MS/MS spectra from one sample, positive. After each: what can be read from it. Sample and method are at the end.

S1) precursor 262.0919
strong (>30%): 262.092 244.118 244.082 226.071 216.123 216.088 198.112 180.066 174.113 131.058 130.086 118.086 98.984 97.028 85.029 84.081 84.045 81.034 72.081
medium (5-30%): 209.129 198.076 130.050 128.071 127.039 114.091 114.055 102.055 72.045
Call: Ion formula C10H16NO7+; adduct and structure open. It comes off at 20 s.
Peaks: 72.045 C3H6NO+ | 72.081 C4H10N+ | 81.034 C5H5O+ | 84.045 C4H6NO+ | 84.081 C5H10N+ | 85.029 C4H5O2+ | 97.028 C5H5O2+ | 102.055 C4H8NO2+ | 114.055 C5H8NO2+ | 114.091 C6H12NO+ | 118.086 C5H12NO2+ | 127.039 C6H7O3+ | 128.071 C6H10NO2+ | 130.050 C5H8NO3+ | 130.086 C6H12NO2+ | 174.113 C8H16NO3+ | 180.066 C9H10NO3+ | 198.076 C9H12NO4+ | 216.088 C9H14NO5+ | 226.071 C10H12NO5+ | 244.082 C10H14NO6+ | 262.092 C10H16NO7+ (precursor)

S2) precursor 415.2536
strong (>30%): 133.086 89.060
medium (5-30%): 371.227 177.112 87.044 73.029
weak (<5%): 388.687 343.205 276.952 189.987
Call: Nonaethylene glycol, OCCOCCOCCOCCOCCOCCOCCOCCOCCO; C18H38O10, [M+H]+. No standard was run. Likely class: Organooxygen compounds. It comes off at 6 s.
Structure candidates for C18H38O10 [M+H]+, most likely first: Nonaethylene glycol, OCCOCCOCCOCCOCCOCCOCCOCCOCCO 90% | other 10%
Peaks: 73.029 C3H5O2+ | 87.044 C4H7O2+ | 89.060 C4H9O2+ from *CCOCCO | 133.086 C6H13O3+ from *CCOCCOCCO | 177.112 C8H17O4+ from *CCOCCOCCOCCO | 371.227 C16H35O9+

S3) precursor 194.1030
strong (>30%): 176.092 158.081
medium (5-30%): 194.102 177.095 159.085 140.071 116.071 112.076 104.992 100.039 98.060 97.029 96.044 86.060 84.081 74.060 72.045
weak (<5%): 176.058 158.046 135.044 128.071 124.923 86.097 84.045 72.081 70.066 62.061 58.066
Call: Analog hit: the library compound | CCCCNC(C=O)C(O)C(O)C(O)CO | [M+H]+ | delta -42.0470 | -C3H6. Ion C7H16NO5+, neutral C7H15NO5. The scaffold is a hypothesis. It comes off at 16 s.
Peaks: 70.066 C4H8N+ | 72.045 C3H6NO+ | 74.060 C3H8NO+ | 84.045 C4H6NO+ | 84.081 C5H10N+ | 86.060 C4H8NO+ | 86.097 C5H12N+ | 98.060 C5H8NO+ | 112.076 C6H10NO+ | 116.071 C5H10NO2+ | 128.071 C6H10NO2+ | 140.071 C7H10NO2+ | 158.081 C7H12NO3+ | 176.092 C7H14NO4+ | 194.102 C7H16NO5+ (precursor)

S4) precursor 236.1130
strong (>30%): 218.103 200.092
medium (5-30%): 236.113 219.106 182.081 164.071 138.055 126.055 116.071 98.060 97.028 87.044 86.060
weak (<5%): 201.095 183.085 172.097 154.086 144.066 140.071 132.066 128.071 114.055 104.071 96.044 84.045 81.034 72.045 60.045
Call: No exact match. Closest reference: a known compound, CC(CO)NC(C=O)C(O)C(O)C(O)CO ([M+H]+ 238.1285), shifted by -2.0157 (-H2). Formula C9H17NO6, [M+H]+. The scaffold is a hypothesis. It comes off at 18 s.
Peaks: 72.045 C3H6NO+ | 84.045 C4H6NO+ | 86.060 C4H8NO+ | 96.044 C5H6NO+ | 97.028 C5H5O2+ | 98.060 C5H8NO+ | 114.055 C5H8NO2+ | 116.071 C5H10NO2+ | 126.055 C6H8NO2+ | 128.071 C6H10NO2+ | 138.055 C7H8NO2+ | 140.071 C7H10NO2+ | 144.066 C6H10NO3+ | 154.086 C8H12NO2+ | 164.071 C9H10NO2+ | 172.097 C8H14NO3+ | 182.081 C9H12NO3+ | 200.092 C9H14NO4+ | 218.103 C9H16NO5+ | 236.113 C9H18NO6+ (precursor)

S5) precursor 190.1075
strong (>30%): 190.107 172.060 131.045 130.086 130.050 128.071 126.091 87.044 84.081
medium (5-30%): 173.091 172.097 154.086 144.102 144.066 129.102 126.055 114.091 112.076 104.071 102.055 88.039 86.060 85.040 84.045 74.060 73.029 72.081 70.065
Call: Ion formula C8H16NO4+; adduct and structure open. Likely class: Carboxylic acids and derivatives. It comes off at 19 s.
Peaks: 70.065 C4H8N+ | 72.081 C4H10N+ | 73.029 C3H5O2+ | 74.060 C3H8NO+ | 84.045 C4H6NO+ | 84.081 C5H10N+ | 86.060 C4H8NO+ | 87.044 C4H7O2+ | 88.039 C3H6NO2+ | 102.055 C4H8NO2+ | 104.071 C4H10NO2+ | 112.076 C6H10NO+ | 114.091 C6H12NO+ | 126.055 C6H8NO2+ | 126.091 C7H12NO+ | 128.071 C6H10NO2+ | 130.050 C5H8NO3+ | 130.086 C6H12NO2+ | 144.066 C6H10NO3+ | 144.102 C7H14NO2+ | 154.086 C8H12NO2+ | 172.097 C8H14NO3+ | 190.107 C8H16NO4+ (precursor)

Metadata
Sample origin: Mus musculus
MS platform: Q Exactive
This injection: strain: C57BL/6N; method: C18 UHPLC, Q Exactive, positive mode; material: feces
Dataset: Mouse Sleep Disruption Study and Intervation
Keywords: Sleep Disruption
Accession: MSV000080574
